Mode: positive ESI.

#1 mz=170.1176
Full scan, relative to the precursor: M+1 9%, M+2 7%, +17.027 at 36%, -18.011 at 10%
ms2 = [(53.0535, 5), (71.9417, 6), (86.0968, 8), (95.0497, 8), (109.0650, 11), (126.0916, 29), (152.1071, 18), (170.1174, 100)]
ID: Composition C9H16NO2+; not identified further. RT = 2.7 min.
Fragment ions: 170.1174 C9H16NO2+ (precursor); 152.1071 C9H14NO+ (H2O lost); 126.0916 C7H12NO+ (C2H4O lost); 109.0650 C7H9O+ (C2H7NO lost); 95.0497 C6H7O+ (C3H9NO lost); 86.0968 C5H12N+ (C4H4O2 lost)

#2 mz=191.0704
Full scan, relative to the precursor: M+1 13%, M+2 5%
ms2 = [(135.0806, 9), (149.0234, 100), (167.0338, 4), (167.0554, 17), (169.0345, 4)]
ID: Composition C11H11O3+; not identified further. RT = 2.7 min.
Fragment ions: 149.0234 C8H5O3+ (C3H6 lost); 135.0806 C9H11O+ (C2O2 lost)

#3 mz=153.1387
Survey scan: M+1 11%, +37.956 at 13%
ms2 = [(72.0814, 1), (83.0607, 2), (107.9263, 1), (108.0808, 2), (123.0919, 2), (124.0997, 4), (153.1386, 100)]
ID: Composition C9H17N2+; not identified further. RT = 2.7 min.
Fragment ions: 153.1386 C9H17N2+ (precursor); 123.0919 C7H11N2+ (C2H6 lost); 108.0808 C7H10N+ (C2H7N lost); 83.0607 C4H7N2+ (C5H10 lost); 72.0814 C4H10N+ (C5H7N lost)

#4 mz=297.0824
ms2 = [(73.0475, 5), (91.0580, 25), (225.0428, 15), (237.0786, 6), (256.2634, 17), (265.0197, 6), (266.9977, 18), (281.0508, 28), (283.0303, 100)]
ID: No annotation. RT = 2.5 min

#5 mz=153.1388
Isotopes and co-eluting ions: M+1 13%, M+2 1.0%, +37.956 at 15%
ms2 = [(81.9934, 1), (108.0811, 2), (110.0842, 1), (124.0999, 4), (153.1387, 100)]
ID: Composition C9H17N2+; not identified further. RT = 3.0 min.
Fragment ions: 153.1387 C9H17N2+ (precursor); 108.0811 C7H10N+ (C2H7N lost)

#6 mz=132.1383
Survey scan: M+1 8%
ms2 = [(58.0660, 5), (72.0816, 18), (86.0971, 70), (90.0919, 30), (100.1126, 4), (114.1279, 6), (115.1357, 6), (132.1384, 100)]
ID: Composition C7H18NO+; not identified further. Class: Organonitrogen compounds. RT = 2.6 min.
Fragment ions: 132.1384 C7H18NO+ (precursor); 114.1279 C7H16N+ (H2O lost); 100.1126 C6H14N+ (CH4O lost); 90.0919 C4H12NO+ (C3H6 lost); 86.0971 C5H12N+ (C2H6O lost); 72.0816 C4H10N+ (C3H8O lost); 58.0660 C3H8N+ (C4H10O lost)

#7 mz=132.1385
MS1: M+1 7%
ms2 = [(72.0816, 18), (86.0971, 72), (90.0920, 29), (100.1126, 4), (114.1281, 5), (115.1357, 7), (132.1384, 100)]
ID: Composition C7H18NO+; not identified further. Class: Organonitrogen compounds. RT = 2.7 min.
Fragment ions: 132.1384 C7H18NO+ (precursor); 114.1281 C7H16N+ (H2O lost); 100.1126 C6H14N+ (CH4O lost); 90.0920 C4H12NO+ (C3H6 lost); 86.0971 C5H12N+ (C2H6O lost); 72.0816 C4H10N+ (C3H8O lost)

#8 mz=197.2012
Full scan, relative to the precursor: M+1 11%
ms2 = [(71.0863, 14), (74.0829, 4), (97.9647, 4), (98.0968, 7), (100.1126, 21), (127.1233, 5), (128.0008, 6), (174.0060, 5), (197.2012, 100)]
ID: Composition C12H25N2+; not identified further. RT = 2.5 min.
Fragment ions: 197.2012 C12H25N2+ (precursor); 127.1233 C7H15N2+ (C5H10 lost); 100.1126 C6H14N+ (C6H11N lost); 98.0968 C6H12N+ (C6H13N lost); 71.0863 C5H11+

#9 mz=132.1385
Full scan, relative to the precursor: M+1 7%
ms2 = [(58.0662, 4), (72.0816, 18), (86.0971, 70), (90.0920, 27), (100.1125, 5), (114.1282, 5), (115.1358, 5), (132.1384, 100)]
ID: Composition C7H18NO+; not identified further. Class: Organonitrogen compounds. RT = 2.9 min.
Fragment ions: 132.1384 C7H18NO+ (precursor); 114.1282 C7H16N+ (H2O lost); 100.1125 C6H14N+ (CH4O lost); 90.0920 C4H12NO+ (C3H6 lost); 86.0971 C5H12N+ (C2H6O lost); 72.0816 C4H10N+ (C3H8O lost); 58.0662 C3H8N+ (C4H10O lost)

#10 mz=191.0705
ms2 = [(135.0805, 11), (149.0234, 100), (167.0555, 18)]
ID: Composition C11H11O3+; not identified further. RT = 3.0 min.
Fragment ions: 149.0234 C8H5O3+ (C3H6 lost); 135.0805 C9H11O+ (C2O2 lost)
Structure candidates for C11H12O4 [M+H-H2O]+, most likely first: 2-propoxycarbonylbenzoic acid, CCCOC(=O)c1ccccc1C(=O)O (40%); not listed (60%)

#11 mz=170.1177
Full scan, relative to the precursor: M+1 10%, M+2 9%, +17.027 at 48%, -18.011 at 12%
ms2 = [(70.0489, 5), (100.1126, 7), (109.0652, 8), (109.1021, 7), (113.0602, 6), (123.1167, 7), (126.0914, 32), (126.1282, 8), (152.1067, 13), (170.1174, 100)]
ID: Composition C9H16NO2+; not identified further. RT = 2.8 min.
Fragment ions: 170.1174 C9H16NO2+ (precursor); 152.1067 C9H14NO+ (H2O lost); 126.1282 C8H16N+ (CO2 lost); 126.0914 C7H12NO+ (C2H4O lost); 113.0602 C6H9O2+ (C3H7N lost); 109.1021 C8H13+ (CH3NO2 lost); 109.0652 C7H9O+ (C2H7NO lost); 100.1126 C6H14N+ (C3H2O2 lost)

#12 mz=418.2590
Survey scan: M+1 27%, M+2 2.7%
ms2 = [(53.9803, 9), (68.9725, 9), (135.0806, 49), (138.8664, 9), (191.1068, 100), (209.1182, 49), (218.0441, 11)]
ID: Ion C24H36NO5+, likely [M+NH4]+ of C24H32O5; structure open. Class: Benzene and substituted derivatives. RT = 3.0 min.
Fragment ions: 209.1182 C12H17O3+; 191.1068 C12H15O2+; 135.0806 C9H11O+
Structure candidates for C24H32O5 [M+NH4]+, most likely first: CCCOCC(O)COc1ccc(C(C)(C)c2ccc(OCC3CO3)cc2)cc1 (27%); CC(C)OCC(O)COc1ccc(C(C)(C)c2ccc(OCC3CO3)cc2)cc1 (in silico) (16%); not listed (57%)

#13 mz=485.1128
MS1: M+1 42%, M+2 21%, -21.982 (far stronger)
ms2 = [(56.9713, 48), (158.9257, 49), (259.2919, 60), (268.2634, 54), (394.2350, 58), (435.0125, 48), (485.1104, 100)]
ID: Unknown. RT = 2.5 min

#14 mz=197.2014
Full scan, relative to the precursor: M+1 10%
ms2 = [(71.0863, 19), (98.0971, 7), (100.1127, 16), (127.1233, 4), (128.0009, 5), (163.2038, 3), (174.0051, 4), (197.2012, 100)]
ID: Composition C12H25N2+; not identified further. RT = 2.7 min.
Fragment ions: 197.2012 C12H25N2+ (precursor); 127.1233 C7H15N2+ (C5H10 lost); 100.1127 C6H14N+ (C6H11N lost); 98.0971 C6H12N+ (C6H13N lost); 71.0863 C5H11+

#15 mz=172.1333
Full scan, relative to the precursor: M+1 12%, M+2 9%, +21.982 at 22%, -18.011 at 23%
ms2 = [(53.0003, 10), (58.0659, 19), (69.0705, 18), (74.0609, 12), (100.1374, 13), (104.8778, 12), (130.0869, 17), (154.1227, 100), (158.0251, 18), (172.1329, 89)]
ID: Ion C9H18NO2+, likely [M+H]+ of C9H17NO2; structure open. RT = 3.0 min.
Fragment ions: 172.1329 C9H18NO2+ (precursor); 154.1227 C9H16NO+ (H2O lost); 130.0869 C6H12NO2+ (C3H6 lost); 74.0609 C3H8NO+ (C6H10O lost); 69.0705 C5H9+; 58.0659 C3H8N+

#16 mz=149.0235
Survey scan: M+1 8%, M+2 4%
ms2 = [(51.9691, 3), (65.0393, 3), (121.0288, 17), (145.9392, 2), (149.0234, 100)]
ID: Composition C8H5O3+; not identified further. RT = 2.8 min.
Fragment ions: 149.0234 C8H5O3+ (precursor); 121.0288 C7H5O2+ (CO lost); 65.0393 C5H5+ (C3O3 lost)

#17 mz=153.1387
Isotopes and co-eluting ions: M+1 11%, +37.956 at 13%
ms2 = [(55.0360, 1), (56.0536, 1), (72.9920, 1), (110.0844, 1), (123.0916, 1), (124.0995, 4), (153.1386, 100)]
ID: Composition C9H17N2+; not identified further. RT = 2.9 min.
Fragment ions: 153.1386 C9H17N2+ (precursor); 123.0916 C7H11N2+ (C2H6 lost)

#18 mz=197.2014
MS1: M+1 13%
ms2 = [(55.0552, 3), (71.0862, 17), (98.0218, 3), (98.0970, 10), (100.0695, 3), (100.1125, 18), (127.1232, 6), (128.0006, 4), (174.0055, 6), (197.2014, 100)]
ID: Composition C12H25N2+; not identified further. RT = 2.8 min.
Fragment ions: 197.2014 C12H25N2+ (precursor); 127.1232 C7H15N2+ (C5H10 lost); 100.1125 C6H14N+ (C6H11N lost); 98.0970 C6H12N+ (C6H13N lost); 71.0862 C5H11+; 55.0552 C4H7+

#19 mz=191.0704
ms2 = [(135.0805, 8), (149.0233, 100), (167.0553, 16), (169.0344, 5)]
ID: Composition C11H11O3+; not identified further. RT = 2.9 min.
Fragment ions: 149.0233 C8H5O3+ (C3H6 lost); 135.0805 C9H11O+ (C2O2 lost)
Structure candidates for C11H12O4 [M+H-H2O]+, most likely first: 2-propoxycarbonylbenzoic acid, CCCOC(=O)c1ccccc1C(=O)O (40%); not listed (60%)

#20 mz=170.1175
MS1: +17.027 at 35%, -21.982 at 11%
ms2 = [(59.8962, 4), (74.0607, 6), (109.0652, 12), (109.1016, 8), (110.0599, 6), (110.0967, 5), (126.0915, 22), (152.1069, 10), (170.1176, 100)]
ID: Composition C9H16NO2+; not identified further. RT = 2.5 min.
Fragment ions: 170.1176 C9H16NO2+ (precursor); 152.1069 C9H14NO+ (H2O lost); 126.0915 C7H12NO+ (C2H4O lost); 110.0967 C7H12N+ (C2H4O2 lost); 110.0599 C6H8NO+ (C3H8O lost); 109.1016 C8H13+ (CH3NO2 lost); 109.0652 C7H9O+ (C2H7NO lost); 74.0607 C3H8NO+ (C6H8O lost)

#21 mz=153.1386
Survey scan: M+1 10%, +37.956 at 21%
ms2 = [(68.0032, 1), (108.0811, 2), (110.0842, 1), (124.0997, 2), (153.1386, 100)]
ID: Composition C9H17N2+; not identified further. RT = 2.6 min.
Fragment ions: 153.1386 C9H17N2+ (precursor); 108.0811 C7H10N+ (C2H7N lost)

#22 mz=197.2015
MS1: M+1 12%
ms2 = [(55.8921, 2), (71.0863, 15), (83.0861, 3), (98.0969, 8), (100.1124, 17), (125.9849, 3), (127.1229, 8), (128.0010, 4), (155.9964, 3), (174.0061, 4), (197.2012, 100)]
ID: Composition C12H25N2+; not identified further. RT = 3.0 min.
Fragment ions: 197.2012 C12H25N2+ (precursor); 127.1229 C7H15N2+ (C5H10 lost); 100.1124 C6H14N+ (C6H11N lost); 98.0969 C6H12N+ (C6H13N lost); 83.0861 C6H11+; 71.0863 C5H11+

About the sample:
Species: Homo sapiens
Instrument: Thermo Scientific Q Exactive Orbitrap
Clinical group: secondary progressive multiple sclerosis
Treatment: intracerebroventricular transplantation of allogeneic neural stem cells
Material: cerebrospinal fluid
Method: lipidomics positive mode
Time: run-in end (before transplantation)
Run details: time group: REND
Title: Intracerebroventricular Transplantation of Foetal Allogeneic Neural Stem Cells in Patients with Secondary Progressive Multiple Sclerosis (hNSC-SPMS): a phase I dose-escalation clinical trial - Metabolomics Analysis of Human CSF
